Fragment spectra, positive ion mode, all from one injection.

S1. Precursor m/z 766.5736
766.5772 = 100.00 C44H81NO7P+ (precursor)
184.0733 = 91.85 C5H15NO4P+
625.5179 = 55.03
766.5630 = 51.27
86.0963 = 18.40 C5H12N+
124.9998 = 12.21 C2H6O4P+
229.1322 = 7.40
339.2890 = 7.14 C21H39O3+
229.1297 = 7.04
229.1262 = 6.75
95.0854 = 5.39 C7H11+
229.1358 = 5.31
91.0541 = 5.08 C7H7+
81.0698 = 5.04 C6H9+
229.1224 = 4.75
93.0698 = 3.88 C7H9+
229.1388 = 3.46
119.0855 = 3.09
-> Lipid: PC O-36:5 (C44H80NO7P, [M+H]+). Collision energy 30.

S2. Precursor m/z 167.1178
167.1179 = 100.00 C9H15N2O+ (precursor)
109.0760 = 42.26 C6H9N2+ (loss of C3H6O)
59.0491 = 27.81 C3H7O+
125.0821 = 3.70
-> Ion C9H15N2O+, likely [M+H]+ of C9H14N2O; structure open. Collision energy 30.
Structure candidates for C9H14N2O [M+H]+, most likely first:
  CCC(O)c1nc(C)cnc1C (in silico) (0.07)
  CCC(O)c1cnc(C)c(C)n1 (in silico) (0.03)
  none of these (0.90)

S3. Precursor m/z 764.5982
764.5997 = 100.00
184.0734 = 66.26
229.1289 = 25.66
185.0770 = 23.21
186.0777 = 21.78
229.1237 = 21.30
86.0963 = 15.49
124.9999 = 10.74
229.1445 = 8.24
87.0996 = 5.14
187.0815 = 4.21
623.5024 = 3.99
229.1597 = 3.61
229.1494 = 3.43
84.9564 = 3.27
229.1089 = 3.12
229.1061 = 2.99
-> Unassigned. Collision energy 30.

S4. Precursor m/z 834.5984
834.5977 = 100.00 C48H85NO8P+ (precursor)
184.0732 = 89.65 C5H15NO4P+
124.9998 = 13.54 C2H6O4P+
229.1298 = 3.04
229.1264 = 2.59
185.0769 = 2.48
229.1347 = 2.01
-> Fragments are those of a phosphatidylcholine. Mass fits PC 40:6, C48H84NO8P, as [M+H]+. Collision energy 30.

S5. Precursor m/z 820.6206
184.0733 = 100.00 C5H15NO4P+
820.6188 = 88.28 C48H87NO7P+ (precursor)
86.0963 = 20.08 C5H12N+
124.9998 = 13.24 C2H6O4P+
229.1299 = 4.35
229.1344 = 3.69
185.0769 = 3.61
229.1264 = 3.37
229.1233 = 3.16
229.1366 = 2.71
679.5646 = 2.37
-> ether phosphatidylcholine; PC O-40:6; C48H86NO7P; [M+H]+. Collision energy 30.

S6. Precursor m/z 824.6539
184.0733 = 100.00 C5H15NO4P+
824.6483 = 71.00 C48H91NO7P+ (precursor)
124.9998 = 11.98 C2H6O4P+
229.1299 = 8.06
185.0769 = 3.47
-> ether phosphatidylcholine; PC O-40:4; C48H90NO7P; [M+H]+. Collision energy 30.

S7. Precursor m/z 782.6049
184.0733 = 100.00 C5H15NO4P+
782.6038 = 69.58 C45H85NO7P+ (precursor)
86.0963 = 21.41 C5H12N+
229.1300 = 19.20
124.9998 = 13.66 C2H6O4P+
391.3205 = 7.92 C25H43O3+
641.5857 = 6.92 C43H77O3+
392.2923 = 5.27 C20H43NO4P+
229.1429 = 4.39
86.9570 = 3.39
185.0770 = 2.69
93.0698 = 2.16
-> The ion is C45H85NO7P+. Collision energy 30.

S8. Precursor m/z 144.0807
144.0808 = 100.00 C10H10N+ (precursor)
117.0698 = 4.81 C9H9+ (loss of HCN)
98.0599 = 1.63
121.9660 = 1.27
88.0757 = 1.25
-> The ion is C10H10N+. Collision energy 30.

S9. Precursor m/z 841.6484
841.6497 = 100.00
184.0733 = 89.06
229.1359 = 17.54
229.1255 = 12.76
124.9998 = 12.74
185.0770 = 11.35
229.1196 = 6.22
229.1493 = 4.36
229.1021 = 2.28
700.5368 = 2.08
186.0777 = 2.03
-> Unassigned. Collision energy 30.

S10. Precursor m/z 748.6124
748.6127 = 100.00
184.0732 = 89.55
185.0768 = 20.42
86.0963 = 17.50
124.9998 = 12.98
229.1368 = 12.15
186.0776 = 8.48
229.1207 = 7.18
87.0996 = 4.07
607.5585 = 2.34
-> Unassigned. Collision energy 30.

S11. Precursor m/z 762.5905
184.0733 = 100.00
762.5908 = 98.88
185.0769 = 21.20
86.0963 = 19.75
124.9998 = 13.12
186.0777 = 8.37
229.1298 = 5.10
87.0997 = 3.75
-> Unknown. Collision energy 30.

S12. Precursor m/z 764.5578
764.5573 = 100.00 C44H79NO7P+ (precursor)
184.0734 = 54.35 C5H15NO4P+
229.1366 = 20.26
229.1390 = 19.40
387.2886 = 17.46 C25H39O3+
229.1169 = 13.78
86.0964 = 12.63 C5H12N+
378.2768 = 12.61 C19H41NO4P+
229.1144 = 10.72
361.2728 = 9.47 C23H37O3+
404.2913 = 8.84 C21H43NO4P+
93.0698 = 7.88 C7H9+
124.9999 = 7.59 C2H6O4P+
623.5365 = 6.56
95.0854 = 6.08 C7H11+
81.0698 = 5.93 C6H9+
386.2776 = 4.99
91.0541 = 4.96 C7H7+
-> The ion is C44H79NO7P+. Class: Glycerophospholipids. Collision energy 30.

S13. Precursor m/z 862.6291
862.6282 = 100.00 C50H89NO8P+ (precursor)
184.0733 = 99.51 C5H15NO4P+
229.1299 = 19.19
124.9998 = 13.23 C2H6O4P+
229.1459 = 3.63
185.0767 = 3.53
-> [M+H]+ of PC 42:6, C50H88NO8P (rule-based lipid annotation). Collision energy 30.

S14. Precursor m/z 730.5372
184.0733 = 100.00 C5H15NO4P+
730.5359 = 84.62 C40H77NO8P+ (precursor)
86.0963 = 18.15 C5H12N+
124.9998 = 10.58 C2H6O4P+
229.1298 = 3.30
229.1327 = 2.76
-> PC 32:2, C40H76NO8P, [M+H]+; phosphatidylcholine by its class-specific fragments. Collision energy 30.

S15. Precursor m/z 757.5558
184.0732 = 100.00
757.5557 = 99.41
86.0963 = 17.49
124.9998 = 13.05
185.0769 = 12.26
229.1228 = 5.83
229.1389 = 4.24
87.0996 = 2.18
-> Unknown. Collision energy 30.

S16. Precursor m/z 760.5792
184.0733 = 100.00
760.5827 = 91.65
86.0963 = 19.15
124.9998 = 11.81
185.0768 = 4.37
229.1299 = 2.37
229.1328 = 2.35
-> No annotation. Collision energy 30.

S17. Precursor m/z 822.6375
184.0733 = 100.00 C5H15NO4P+
822.6348 = 94.19 C48H89NO7P+ (precursor)
86.0963 = 20.90 C5H12N+
124.9998 = 15.71 C2H6O4P+
229.1298 = 6.00
229.1253 = 5.00
229.1339 = 4.91
185.0769 = 3.63
229.1220 = 3.36
229.1379 = 2.16
-> Lipid: PC O-40:5 (C48H88NO7P, [M+H]+). Collision energy 30.

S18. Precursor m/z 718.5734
184.0733 = 100.00 C5H15NO4P+
718.5746 = 73.54 C40H81NO7P+ (precursor)
86.0963 = 16.63 C5H12N+
124.9998 = 10.49 C2H6O4P+
577.5179 = 8.92 C37H69O4+
229.1264 = 4.27
229.1229 = 2.63
229.1349 = 2.36
-> ether phosphatidylcholine; PC O-32:1; C40H80NO7P; [M+H]+. Sum composition; the individual chains are not resolved. Collision energy 30.

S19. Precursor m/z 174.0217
88.0391 = 100.00 C3H6NO2+ (loss of C3H2OS)
58.9950 = 91.01 C2H3S+
174.0219 = 82.21 C6H8NO3S+ (precursor)
42.0339 = 71.09 C2H4N+
86.9899 = 55.30 C3H3OS+ (loss of C3H5NO2)
60.0444 = 41.27 C2H6NO+
133.0635 = 30.95
146.0273 = 30.65 C5H8NO2S+ (loss of CO)
159.0686 = 29.23
92.0369 = 29.21
-> Best ion formula, uncertain: C6H8NO3S+. Class: Carboxylic acids and derivatives. Collision energy 30.
Structure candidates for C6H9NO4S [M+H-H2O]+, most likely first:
  2-methyl-1,3-thiazolidine-2,4-dicarboxylic acid, CC1(C(=O)O)NC(C(=O)O)CS1 (0.44)
  2-(carboxymethyl)-1,3-thiazolidine-4-carboxylic acid, O=C(O)CC1NC(C(=O)O)CS1 (0.04)
  none of these (0.52)

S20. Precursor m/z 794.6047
184.0733 = 100.00 C5H15NO4P+
794.6048 = 89.79 C46H85NO7P+ (precursor)
86.0963 = 18.24 C5H12N+
124.9998 = 11.67 C2H6O4P+
653.5479 = 6.63
229.1300 = 3.15
229.1264 = 3.09
229.1350 = 2.40
229.1233 = 2.02
-> [M+H]+ of PC O-38:5, C46H84NO7P (rule-based lipid annotation). Collision energy 30.
